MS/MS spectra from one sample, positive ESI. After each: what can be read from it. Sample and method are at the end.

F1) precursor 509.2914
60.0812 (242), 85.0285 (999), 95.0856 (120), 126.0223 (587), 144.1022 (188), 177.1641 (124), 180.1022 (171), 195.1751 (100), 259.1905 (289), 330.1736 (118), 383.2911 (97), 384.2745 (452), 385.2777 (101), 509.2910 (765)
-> Ion C23H45N2O8S+, likely [M+H]+ of C23H44N2O8S; structure open. Class: Fatty Acyls. It comes off at 194 s.
Possible structures for C23H44N2O8S [M+H]+ (probability): C[N+](C)(C)CC(CC(=O)[O-])OC(=O)CCCCCCCCCCCCC(=O)NCCS(=O)(=O)O (in silico) 0.22; not listed 0.78
Peak assignments: 509.2910: precursor; 384.2745: C21H38NO5+; 383.2911: C21H39N2O4+; 330.1736: C16H28NO4S+; 259.1905: C14H27O4+; 195.1751: C13H23O+; 180.1022: C10H14NO2+; 177.1641: C13H21+; 144.1022: C7H14NO2+; 126.0223: C2H8NO3S+; 95.0856: C7H11+; 85.0285: C4H5O2+; 60.0812: C3H10N+

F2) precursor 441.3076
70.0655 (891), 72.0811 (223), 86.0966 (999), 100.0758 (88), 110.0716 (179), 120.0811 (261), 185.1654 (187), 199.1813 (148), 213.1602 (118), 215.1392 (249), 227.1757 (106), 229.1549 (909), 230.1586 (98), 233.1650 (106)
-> Ion C22H41N4O5+, likely [M+H]+ of C22H40N4O5; structure open. It comes off at 150 s.
Peak assignments: 233.1650: C14H21N2O+; 229.1549: C11H21N2O3+; 227.1757: C12H23N2O2+; 215.1392: C10H19N2O3+; 213.1602: C11H21N2O2+; 199.1813: C11H23N2O+; 185.1654: C10H21N2O+; 120.0811: C8H10N+; 110.0716: C5H8N3+; 100.0758: C5H10NO+; 86.0966: C5H12N+; 72.0811: C4H10N+; 70.0655: C4H8N+

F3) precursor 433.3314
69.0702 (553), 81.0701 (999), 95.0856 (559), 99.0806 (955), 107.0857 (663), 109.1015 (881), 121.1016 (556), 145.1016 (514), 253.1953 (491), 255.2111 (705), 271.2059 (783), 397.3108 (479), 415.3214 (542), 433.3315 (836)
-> Ion formula C27H45O4+; adduct and structure open. It comes off at 209 s.
Peak assignments: 433.3315: precursor; 415.3214: C27H43O3+; 397.3108: C27H41O2+; 271.2059: C19H27O+; 255.2111: C19H27+; 145.1016: C11H13+; 121.1016: C9H13+; 109.1015: C8H13+; 107.0857: C8H11+; 99.0806: C6H11O+; 95.0856: C7H11+; 81.0701: C6H9+; 69.0702: C5H9+

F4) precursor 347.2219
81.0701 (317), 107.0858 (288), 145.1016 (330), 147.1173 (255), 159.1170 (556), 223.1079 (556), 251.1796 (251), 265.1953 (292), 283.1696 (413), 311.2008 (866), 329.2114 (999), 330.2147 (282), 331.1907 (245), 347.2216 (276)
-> Ion C21H31O4+, likely [M+H]+ of C21H30O4; structure open. It comes off at 170 s.
Possible structures for C21H30O4 [M+H]+ (probability): CC12CCC(O)CC1=CCC1C2CCC2(C)C3C4COC12OC3CO4 0.15; CC1OC(=O)C23CCC4C(CC=C5CC(O)CCC54C)C2(O)CCC13 0.07; CC12CCC(O)CC1=CCC1C2CCC2(C)C1CC1OC12C(=O)CO 0.06; CC12OCC34C(O)CC5C(CC=C6CC(O)CCC65C)C3(CCC14)O2 0.03; not listed 0.69
Peak assignments: 347.2216: precursor; 331.1907: C20H27O4+; 329.2114: C21H29O3+; 311.2008: C21H27O2+; 283.1696: C19H23O2+; 265.1953: C20H25+; 251.1796: C19H23+; 159.1170: C12H15+; 147.1173: C11H15+; 145.1016: C11H13+; 107.0858: C8H11+; 81.0701: C6H9+

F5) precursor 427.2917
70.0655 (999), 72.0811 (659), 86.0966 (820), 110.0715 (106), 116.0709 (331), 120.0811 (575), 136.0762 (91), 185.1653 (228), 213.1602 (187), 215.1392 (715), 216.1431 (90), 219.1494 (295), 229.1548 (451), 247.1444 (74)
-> Ion C21H39N4O5+, likely [M+H]+ of C21H38N4O5; structure open. Class: Polypeptides. It comes off at 135 s.
Peak assignments: 229.1548: C11H21N2O3+; 219.1494: C13H19N2O+; 215.1392: C10H19N2O3+; 213.1602: C11H21N2O2+; 185.1653: C10H21N2O+; 136.0762: C8H10NO+; 120.0811: C8H10N+; 116.0709: C5H10NO2+; 110.0715: C5H8N3+; 86.0966: C5H12N+; 72.0811: C4H10N+; 70.0655: C4H8N+

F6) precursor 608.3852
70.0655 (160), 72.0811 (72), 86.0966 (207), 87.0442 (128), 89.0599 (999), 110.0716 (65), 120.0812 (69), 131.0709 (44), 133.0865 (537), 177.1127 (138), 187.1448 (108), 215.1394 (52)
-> Ion formula C26H58NO14+; adduct and structure open. Class: Organooxygen compounds. It comes off at 147 s.
Peak assignments: 177.1127: C8H17O4+; 133.0865: C6H13O3+; 131.0709: C6H11O3+; 89.0599: C4H9O2+; 87.0442: C4H7O2+

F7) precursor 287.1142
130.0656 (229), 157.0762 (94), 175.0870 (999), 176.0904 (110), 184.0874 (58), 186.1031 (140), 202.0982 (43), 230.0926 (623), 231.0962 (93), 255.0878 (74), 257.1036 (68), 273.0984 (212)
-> Ion C14H15N4O3+, likely [M+H]+ of C14H14N4O3; structure open. Class: Pteridines and derivatives. It comes off at 160 s.
Possible structures for C14H14N4O3 [M+H]+ (probability): 10-(methoxymethyl)-7,8-dimethylbenzo[g]pteridine-2,4-dione, COCn1c2nc(=O)[nH]c(=O)c-2nc2cc(C)c(C)cc21 0.32; 10-(2-hydroxyethyl)-7,8-dimethylbenzo[g]pteridine-2,4-dione, Cc1cc2nc3c(=O)[nH]c(=O)nc-3n(CCO)c2cc1C 0.08; COCn1c(=O)nc(O)c2nc3cc(C)c(C)cc3nc21 (in silico) 0.04; Cc1cc2c(cc1C)[n+]([O-])c1c(=O)n(C)c(=O)nc-1n2C 0.03; not listed 0.53
Peak assignments: 273.0984: C13H13N4O3+; 257.1036: C13H13N4O2+; 255.0878: C13H11N4O2+; 230.0926: C12H12N3O2+; 202.0982: C11H12N3O+; 186.1031: C11H12N3+; 184.0874: C11H10N3+; 175.0870: C10H11N2O+; 157.0762: C10H9N2+; 130.0656: C9H8N+

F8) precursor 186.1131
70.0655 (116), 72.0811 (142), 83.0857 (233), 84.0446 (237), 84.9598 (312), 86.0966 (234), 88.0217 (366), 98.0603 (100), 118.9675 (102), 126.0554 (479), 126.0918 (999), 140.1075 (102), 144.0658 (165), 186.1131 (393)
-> Ion formula C9H16NO3+; adduct and structure open. It comes off at 134 s.
Peak assignments: 186.1131: precursor; 144.0658: C6H10NO3+; 140.1075: C8H14NO+; 126.0918: C7H12NO+; 126.0554: C6H8NO2+; 98.0603: C5H8NO+; 86.0966: C5H12N+; 84.0446: C4H6NO+; 83.0857: C6H11+; 72.0811: C4H10N+; 70.0655: C4H8N+

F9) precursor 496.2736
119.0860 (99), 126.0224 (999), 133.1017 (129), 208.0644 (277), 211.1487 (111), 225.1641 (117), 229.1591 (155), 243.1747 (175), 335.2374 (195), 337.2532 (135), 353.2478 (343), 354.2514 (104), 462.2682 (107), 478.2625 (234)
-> Ion formula C26H42NO6S+; adduct and structure open. Class: Steroids and steroid derivatives. It comes off at 170 s.
Peak assignments: 478.2625: C26H40NO5S+; 353.2478: C24H33O2+; 337.2532: C24H33O+; 335.2374: C24H31O+; 243.1747: C17H23O+; 229.1591: C16H21O+; 225.1641: C17H21+; 211.1487: C16H19+; 208.0644: C7H14NO4S+; 133.1017: C10H13+; 126.0224: C2H8NO3S+; 119.0860: C9H11+

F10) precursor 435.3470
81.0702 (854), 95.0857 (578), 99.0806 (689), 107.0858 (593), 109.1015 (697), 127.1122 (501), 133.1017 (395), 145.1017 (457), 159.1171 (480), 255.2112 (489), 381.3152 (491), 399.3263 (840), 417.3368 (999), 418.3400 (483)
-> Ion formula C27H47O4+; adduct and structure open. Class: Steroids and steroid derivatives. It comes off at 227 s.
Peak assignments: 417.3368: C27H45O3+; 399.3263: C27H43O2+; 381.3152: C27H41O+; 159.1171: C12H15+; 145.1017: C11H13+; 133.1017: C10H13+; 127.1122: C8H15O+; 109.1015: C8H13+; 107.0858: C8H11+; 99.0806: C6H11O+; 95.0857: C7H11+; 81.0702: C6H9+

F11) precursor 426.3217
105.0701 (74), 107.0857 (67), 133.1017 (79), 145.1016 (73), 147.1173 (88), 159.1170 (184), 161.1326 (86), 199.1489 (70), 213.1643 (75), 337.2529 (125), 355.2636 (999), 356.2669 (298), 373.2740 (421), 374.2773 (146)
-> [M+NH4]+ of C24H40O5: Muricholic acid, CC(CCC(=O)O)C1CCC2C3C(O)C(O)C4CC(O)CCC4(C)C3CCC12C, or an isomer much like it. Class: Steroids and steroid derivatives. It comes off at 241 s.
Possible structures for C24H40O5 [M+NH4]+ (probability): Muricholic acid, CC(CCC(=O)O)C1CCC2C3C(O)C(O)C4CC(O)CCC4(C)C3CCC12C 0.47; CC(CCC(=O)O)C1CCC2C3C(O)CC4CC(O)CCC4(C)C3C(O)CC12C 0.05; not listed 0.48
Peak assignments: 373.2740: C24H37O3+; 355.2636: C24H35O2+; 337.2529: C24H33O+; 213.1643: C16H21+; 199.1489: C15H19+; 161.1326: C12H17+; 159.1170: C12H15+; 147.1173: C11H15+; 145.1016: C11H13+; 133.1017: C10H13+; 107.0857: C8H11+; 105.0701: C8H9+

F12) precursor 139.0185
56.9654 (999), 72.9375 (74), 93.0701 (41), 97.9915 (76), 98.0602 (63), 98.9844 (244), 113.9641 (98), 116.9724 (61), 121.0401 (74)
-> Unassigned. It comes off at 215 s.

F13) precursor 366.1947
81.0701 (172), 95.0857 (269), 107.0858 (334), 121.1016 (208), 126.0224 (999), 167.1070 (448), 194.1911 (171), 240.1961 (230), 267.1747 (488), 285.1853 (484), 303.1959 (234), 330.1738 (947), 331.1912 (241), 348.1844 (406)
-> Ion C16H32NO6S+, likely [M+H]+ of C16H31NO6S; structure open. It comes off at 211 s.
Possible structures for C16H31NO6S [M+H]+ (probability): O=C(O)CCCCCCCCCCCCC(=O)NCCS(=O)(=O)O (in silico) 0.18; not listed 0.82
Peak assignments: 348.1844: C16H30NO5S+; 330.1738: C16H28NO4S+; 240.1961: C14H26NO2+; 194.1911: C13H24N+; 167.1070: C10H15O2+; 126.0224: C2H8NO3S+; 121.1016: C9H13+; 107.0858: C8H11+; 95.0857: C7H11+; 81.0701: C6H9+

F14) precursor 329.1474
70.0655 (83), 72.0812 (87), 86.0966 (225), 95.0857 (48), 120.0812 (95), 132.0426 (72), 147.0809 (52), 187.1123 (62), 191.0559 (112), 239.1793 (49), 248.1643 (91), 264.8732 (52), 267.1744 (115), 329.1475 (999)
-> Ion formula C16H22N2NaO4+; adduct and structure open. Another ion of the same compound would help confirm this. It comes off at 149 s.
Peak assignments: 329.1475: precursor; 248.1643: C15H22NO2+; 191.0559: C8H10NNaO3+•; 187.1123: C13H15O+; 147.0809: C10H11O+; 132.0426: C6H7NNaO+; 120.0812: C8H10N+; 95.0857: C7H11+; 86.0966: C5H12N+; 72.0812: C4H10N+; 70.0655: C4H8N+

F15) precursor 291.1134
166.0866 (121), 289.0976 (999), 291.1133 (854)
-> Ion C18H15N2O2+; neutral C18H14N2O2, RDBE 13; structure open. It comes off at 224 s.

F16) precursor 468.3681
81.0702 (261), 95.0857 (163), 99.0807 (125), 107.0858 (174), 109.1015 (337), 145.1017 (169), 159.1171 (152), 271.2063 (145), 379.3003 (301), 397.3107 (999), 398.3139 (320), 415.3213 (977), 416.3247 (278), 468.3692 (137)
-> Formula C27H46O5, ion [M+NH4]+. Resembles trihydroxycholestanoic acid (CC(CCCC(C)C1CCC2C3C(O)CC4CC(O)CCC4(C)C3CC(O)C12C)C(=O)O) but not peak for peak; possibly an isomer. Could also be CCC1C(O)C2C(CC(O)C3(C)C(C(C)CC(C)C(=O)O)CCC23)C2(C)CCC(O)CC12. It comes off at 221 s.
Peak assignments: 468.3692: precursor; 415.3213: C27H43O3+; 397.3107: C27H41O2+; 379.3003: C27H39O+; 159.1171: C12H15+; 145.1017: C11H13+; 109.1015: C8H13+; 107.0858: C8H11+; 95.0857: C7H11+; 81.0702: C6H9+

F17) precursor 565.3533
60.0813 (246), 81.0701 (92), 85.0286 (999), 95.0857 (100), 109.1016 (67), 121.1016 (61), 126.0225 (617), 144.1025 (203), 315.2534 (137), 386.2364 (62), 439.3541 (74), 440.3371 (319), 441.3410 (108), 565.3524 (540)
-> Ion C27H53N2O8S+, likely [M+H]+ of C27H52N2O8S; structure open. Class: Fatty Acyls. It comes off at 245 s.
Possible structures for C27H52N2O8S [M+H]+ (probability): C[N+](C)(C)CC(CC(=O)[O-])OC(=O)CCCCCCCCCCCCCCCCC(=O)NCCS(=O)(=O)O (in silico) 0.22; not listed 0.78
Peak assignments: 565.3524: precursor; 440.3371: C25H46NO5+; 439.3541: C25H47N2O4+; 386.2364: C20H36NO4S+; 315.2534: C18H35O4+; 144.1025: C7H14NO2+; 126.0225: C2H8NO3S+; 121.1016: C9H13+; 109.1016: C8H13+; 95.0857: C7H11+; 85.0286: C4H5O2+; 81.0701: C6H9+; 60.0813: C3H10N+

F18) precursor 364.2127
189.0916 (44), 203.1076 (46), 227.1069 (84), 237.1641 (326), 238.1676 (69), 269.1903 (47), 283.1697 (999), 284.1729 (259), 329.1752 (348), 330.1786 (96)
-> Ion C20H30NO5+, likely [M+NH4]+ of C20H26O5; structure open. Class: Prenol lipids. It comes off at 237 s.
Possible structures for C20H26O5 [M+NH4]+ (probability): CC(C(=O)O)c1ccc2c(c1)C(O)CC1C(C)(C(=O)O)CCCC21C (in silico) 0.08; CC(CO)c1ccc2c(c1)C(=O)CC1C(C)(C(=O)O)CCC(O)C21C 0.05; not listed 0.87
Peak assignments: 329.1752: C20H25O4+; 283.1697: C19H23O2+; 269.1903: C19H25O+; 237.1641: C18H21+; 203.1076: C13H15O2+; 189.0916: C12H13O2+

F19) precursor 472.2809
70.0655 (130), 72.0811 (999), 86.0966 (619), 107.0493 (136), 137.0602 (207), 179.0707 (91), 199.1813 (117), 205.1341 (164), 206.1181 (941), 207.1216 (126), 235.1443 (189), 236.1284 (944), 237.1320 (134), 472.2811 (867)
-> Ion C26H38N3O5+, likely [M+H]+ of C26H37N3O5; structure open. Class: Phenols. It comes off at 139 s.
Possible structures for C26H37N3O5 [M+H]+ (probability): COc1cc(CCC(=O)NCCCN(CCCCN)C(=O)CCc2ccc(O)cc2)ccc1O (in silico) 0.12; COc1cc(CCC(=O)N(CCCCN)CCCNC(=O)CCc2ccc(O)cc2)ccc1O (in silico) 0.05; not listed 0.83
Peak assignments: 472.2811: precursor; 236.1284: C13H18NO3+; 235.1443: C13H19N2O2+; 206.1181: C12H16NO2+; 205.1341: C12H17N2O+; 199.1813: C11H23N2O+; 179.0707: C10H11O3+; 137.0602: C8H9O2+; 107.0493: C7H7O+; 86.0966: C5H12N+; 72.0811: C4H10N+; 70.0655: C4H8N+

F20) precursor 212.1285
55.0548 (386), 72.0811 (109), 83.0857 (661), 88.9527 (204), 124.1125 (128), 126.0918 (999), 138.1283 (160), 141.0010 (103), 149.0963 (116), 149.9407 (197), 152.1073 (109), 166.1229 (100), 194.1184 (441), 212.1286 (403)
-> Ion formula C11H18NO3+; adduct and structure open. It comes off at 171 s.
Peak assignments: 212.1286: precursor; 194.1184: C11H16NO2+; 166.1229: C10H16NO+; 152.1073: C9H14NO+; 149.0963: C10H13O+; 138.1283: C9H16N+; 126.0918: C7H12NO+; 124.1125: C8H14N+; 83.0857: C6H11+; 72.0811: C4H10N+; 55.0548: C4H7+

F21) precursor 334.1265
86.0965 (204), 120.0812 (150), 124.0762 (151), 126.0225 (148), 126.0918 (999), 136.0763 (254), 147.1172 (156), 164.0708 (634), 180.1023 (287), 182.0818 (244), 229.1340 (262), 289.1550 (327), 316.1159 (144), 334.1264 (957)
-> Ion formula C15H21NNaO6+; adduct and structure open. Another ion of the same compound would help confirm this. It comes off at 159 s.
Peak assignments: 334.1264: precursor; 316.1159: C15H19NNaO5+; 182.0818: C9H12NO3+; 180.1023: C10H14NO2+; 164.0708: C9H10NO2+; 147.1172: C11H15+; 136.0763: C8H10NO+; 126.0918: C7H12NO+; 124.0762: C7H10NO+; 120.0812: C8H10N+; 86.0965: C5H12N+

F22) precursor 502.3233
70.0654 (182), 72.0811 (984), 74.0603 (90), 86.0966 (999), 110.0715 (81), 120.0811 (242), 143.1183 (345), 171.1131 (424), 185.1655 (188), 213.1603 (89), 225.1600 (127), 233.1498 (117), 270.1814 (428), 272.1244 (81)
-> Ion C23H44N5O7+, likely [M+H]+ of C23H43N5O7; structure open. Class: Carboxylic acids and derivatives. It comes off at 135 s.
Peak assignments: 272.1244: C11H18N3O5+; 270.1814: C13H24N3O3+; 233.1498: C10H21N2O4+; 225.1600: C12H21N2O2+; 213.1603: C11H21N2O2+; 185.1655: C10H21N2O+; 171.1131: C8H15N2O2+; 143.1183: C7H15N2O+; 120.0811: C8H10N+; 110.0715: C5H8N3+; 86.0966: C5H12N+; 74.0603: C3H8NO+; 72.0811: C4H10N+; 70.0654: C4H8N+

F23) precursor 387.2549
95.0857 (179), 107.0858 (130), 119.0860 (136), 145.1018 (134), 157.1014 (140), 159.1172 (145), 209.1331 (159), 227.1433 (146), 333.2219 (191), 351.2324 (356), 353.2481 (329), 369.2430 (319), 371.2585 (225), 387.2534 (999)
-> Ion formula C24H35O4+; adduct and structure open. Class: Steroids and steroid derivatives. It comes off at 227 s.
Peak assignments: 387.2534: precursor; 369.2430: C24H33O3+; 351.2324: C24H31O2+; 333.2219: C24H29O+; 227.1433: C16H19O+; 209.1331: C16H17+; 159.1172: C12H15+; 157.1014: C12H13+; 145.1018: C11H13+; 119.0860: C9H11+; 107.0858: C8H11+; 95.0857: C7H11+

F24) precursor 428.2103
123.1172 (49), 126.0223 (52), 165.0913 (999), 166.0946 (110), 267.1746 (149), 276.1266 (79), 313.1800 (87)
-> Ion formula C21H34NO6S+; adduct and structure open. It comes off at 209 s.
Peak assignments: 313.1800: C20H25O3+; 276.1266: C12H22NO4S+; 267.1746: C19H23O+; 165.0913: C10H13O2+; 126.0223: C2H8NO3S+; 123.1172: C9H15+

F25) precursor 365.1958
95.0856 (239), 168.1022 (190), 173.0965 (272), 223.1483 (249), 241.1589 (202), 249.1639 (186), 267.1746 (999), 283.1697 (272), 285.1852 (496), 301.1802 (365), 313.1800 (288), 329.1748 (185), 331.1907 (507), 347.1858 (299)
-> Ion formula C20H29O6+; adduct and structure open. It comes off at 186 s.
Peak assignments: 347.1858: C20H27O5+; 329.1748: C20H25O4+; 301.1802: C19H25O3+; 285.1852: C19H25O2+; 283.1697: C19H23O2+; 267.1746: C19H23O+; 249.1639: C19H21+; 241.1589: C17H21O+; 223.1483: C17H19+; 173.0965: C12H13O+; 95.0856: C7H11+

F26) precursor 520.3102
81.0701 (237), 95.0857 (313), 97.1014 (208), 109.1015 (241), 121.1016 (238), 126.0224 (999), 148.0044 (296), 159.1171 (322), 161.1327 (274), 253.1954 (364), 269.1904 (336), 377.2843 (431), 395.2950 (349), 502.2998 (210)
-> The ion is best explained as C29H46NO5S+. It comes off at 222 s.
Peak assignments: 502.2998: C29H44NO4S+; 395.2950: C27H39O2+; 377.2843: C27H37O+; 269.1904: C19H25O+; 253.1954: C19H25+; 161.1327: C12H17+; 159.1171: C12H15+; 126.0224: C2H8NO3S+; 121.1016: C9H13+; 109.1015: C8H13+; 97.1014: C7H13+; 95.0857: C7H11+; 81.0701: C6H9+

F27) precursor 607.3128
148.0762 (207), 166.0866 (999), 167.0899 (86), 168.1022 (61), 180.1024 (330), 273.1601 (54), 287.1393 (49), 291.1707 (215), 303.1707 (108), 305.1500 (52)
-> Ion formula C33H43N4O7+; adduct and structure open. Class: Tetrapyrroles and derivatives. It comes off at 226 s.
Peak assignments: 305.1500: C16H21N2O4+; 303.1707: C17H23N2O3+; 291.1707: C16H23N2O3+; 287.1393: C16H19N2O3+; 273.1601: C16H21N2O2+; 180.1024: C10H14NO2+; 168.1022: C9H14NO2+; 166.0866: C9H12NO2+; 148.0762: C9H10NO+

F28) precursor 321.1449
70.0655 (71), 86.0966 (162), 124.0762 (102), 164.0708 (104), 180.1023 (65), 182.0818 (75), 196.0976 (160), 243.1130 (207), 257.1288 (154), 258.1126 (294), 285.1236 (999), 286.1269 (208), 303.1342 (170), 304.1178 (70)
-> Ion C16H21N2O5+, likely [M+H]+ of C16H20N2O5; structure open. It comes off at 161 s.
Peak assignments: 304.1178: C16H18NO5+; 303.1342: C16H19N2O4+; 285.1236: C16H17N2O3+; 258.1126: C15H16NO3+; 257.1288: C15H17N2O2+; 243.1130: C14H15N2O2+; 196.0976: C10H14NO3+; 182.0818: C9H12NO3+; 180.1023: C10H14NO2+; 164.0708: C9H10NO2+; 124.0762: C7H10NO+; 86.0966: C5H12N+; 70.0655: C4H8N+

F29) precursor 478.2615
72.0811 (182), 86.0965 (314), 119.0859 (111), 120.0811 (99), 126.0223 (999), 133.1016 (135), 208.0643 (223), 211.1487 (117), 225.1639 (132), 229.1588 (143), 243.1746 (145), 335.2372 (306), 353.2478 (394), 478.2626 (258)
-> Ion formula C26H40NO5S+; adduct and structure open. Class: Steroids and steroid derivatives. It comes off at 171 s.
Peak assignments: 478.2626: precursor; 353.2478: C24H33O2+; 335.2372: C24H31O+; 243.1746: C17H23O+; 229.1588: C16H21O+; 225.1639: C17H21+; 211.1487: C16H19+; 208.0643: C7H14NO4S+; 133.1016: C10H13+; 126.0223: C2H8NO3S+; 120.0811: C8H10N+; 119.0859: C9H11+; 86.0965: C5H12N+; 72.0811: C4H10N+

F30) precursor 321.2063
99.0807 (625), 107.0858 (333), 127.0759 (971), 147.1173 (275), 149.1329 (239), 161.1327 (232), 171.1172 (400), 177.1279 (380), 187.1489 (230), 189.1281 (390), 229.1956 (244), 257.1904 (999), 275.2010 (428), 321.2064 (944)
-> Ion C19H29O4+, likely [M+H]+ of C19H28O4; structure open. It comes off at 243 s.
Peak assignments: 321.2064: precursor; 275.2010: C18H27O2+; 257.1904: C18H25O+; 229.1956: C17H25+; 189.1281: C13H17O+; 187.1489: C14H19+; 177.1279: C12H17O+; 171.1172: C13H15+; 161.1327: C12H17+; 149.1329: C11H17+; 147.1173: C11H15+; 127.0759: C7H11O2+; 107.0858: C8H11+; 99.0807: C6H11O+

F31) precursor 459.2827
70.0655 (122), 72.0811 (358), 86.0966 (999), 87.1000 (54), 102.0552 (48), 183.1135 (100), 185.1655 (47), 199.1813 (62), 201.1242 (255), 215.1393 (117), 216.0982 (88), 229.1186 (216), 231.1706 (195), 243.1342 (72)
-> Ion formula C21H39N4O7+; adduct and structure open. Class: Polypeptides. It comes off at 132 s.
Peak assignments: 243.1342: C11H19N2O4+; 231.1706: C11H23N2O3+; 229.1186: C10H17N2O4+; 216.0982: C8H14N3O4+; 215.1393: C10H19N2O3+; 201.1242: C9H17N2O3+; 199.1813: C11H23N2O+; 185.1655: C10H21N2O+; 183.1135: C9H15N2O2+; 102.0552: C4H8NO2+; 86.0966: C5H12N+; 72.0811: C4H10N+; 70.0655: C4H8N+

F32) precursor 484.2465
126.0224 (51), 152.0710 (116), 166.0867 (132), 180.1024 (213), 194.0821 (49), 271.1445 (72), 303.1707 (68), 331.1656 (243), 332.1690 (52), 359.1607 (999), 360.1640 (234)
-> Ion C26H34N3O6+, likely [M+H]+ of C26H33N3O6; structure open. Class: Tetrapyrroles and derivatives. It comes off at 214 s.
Peak assignments: 359.1607: C19H23N2O5+; 331.1656: C18H23N2O4+; 303.1707: C17H23N2O3+; 271.1445: C16H19N2O2+; 194.0821: C10H12NO3+; 180.1024: C10H14NO2+; 166.0867: C9H12NO2+; 152.0710: C8H10NO2+

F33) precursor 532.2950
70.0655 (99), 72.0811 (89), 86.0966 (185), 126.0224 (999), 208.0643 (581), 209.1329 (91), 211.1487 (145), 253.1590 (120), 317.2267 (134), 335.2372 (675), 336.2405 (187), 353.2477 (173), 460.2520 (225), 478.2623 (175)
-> Level 3: related to the [M+H]+ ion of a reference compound, CC(CCC(=O)NCCS(=O)(=O)O)C1CCC2C3C(O)CC4CC(=O)CCC4(C)C3CC(O)C12C, with +H2O (+18.0106 Da). Ion formula C26H46NO8S+. The scaffold is a hypothesis. It comes off at 163 s.
Peak assignments: 478.2623: C26H40NO5S+; 460.2520: C26H38NO4S+; 353.2477: C24H33O2+; 335.2372: C24H31O+; 317.2267: C24H29+; 253.1590: C18H21O+; 211.1487: C16H19+; 209.1329: C16H17+; 208.0643: C7H14NO4S+; 126.0224: C2H8NO3S+

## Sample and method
Organism or sample type: Mus musculus
Instrument: Q-Exactive
Study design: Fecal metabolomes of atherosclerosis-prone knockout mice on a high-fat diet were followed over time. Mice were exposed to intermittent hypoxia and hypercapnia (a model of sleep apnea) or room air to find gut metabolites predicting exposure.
Sample metadata: material: feces
Project: assorted dataset
